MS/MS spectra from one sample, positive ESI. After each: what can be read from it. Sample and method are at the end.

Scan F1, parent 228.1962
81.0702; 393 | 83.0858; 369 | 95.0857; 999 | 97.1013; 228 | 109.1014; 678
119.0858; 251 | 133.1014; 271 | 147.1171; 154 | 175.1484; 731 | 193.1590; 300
Composition C13H26NO2+; not identified further. Confidence 1.00. tR 558 s.

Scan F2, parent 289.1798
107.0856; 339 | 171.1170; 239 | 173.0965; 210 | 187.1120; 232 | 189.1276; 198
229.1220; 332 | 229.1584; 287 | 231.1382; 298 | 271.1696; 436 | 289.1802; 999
Composition C18H25O3+; not identified further. Confidence 0.99. tR 561 s.

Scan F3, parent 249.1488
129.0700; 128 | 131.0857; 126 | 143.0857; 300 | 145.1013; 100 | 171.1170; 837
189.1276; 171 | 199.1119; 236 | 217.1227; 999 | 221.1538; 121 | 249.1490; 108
Likely formula C15H20O3 ([M+H]+, ion C15H21O3+). Confidence 0.71. tR 564 s.

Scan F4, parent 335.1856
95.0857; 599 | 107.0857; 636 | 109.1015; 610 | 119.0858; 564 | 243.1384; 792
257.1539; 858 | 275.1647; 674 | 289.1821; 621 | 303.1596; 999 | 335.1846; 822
Composition C19H27O5+; not identified further. Confidence 1.00. tR 561 s.

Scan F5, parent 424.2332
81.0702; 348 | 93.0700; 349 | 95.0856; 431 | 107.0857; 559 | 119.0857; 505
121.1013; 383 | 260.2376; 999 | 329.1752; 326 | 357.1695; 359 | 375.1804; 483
Composition C22H34NO7+; not identified further. Confidence 1.00. tR 558 s.

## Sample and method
Source given for the study: Ocean Environmental Samples
Instrument: Q Exactive
Study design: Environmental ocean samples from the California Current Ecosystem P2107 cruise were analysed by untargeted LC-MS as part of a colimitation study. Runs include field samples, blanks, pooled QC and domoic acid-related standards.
Sample metadata: method: Q Exactive
Project: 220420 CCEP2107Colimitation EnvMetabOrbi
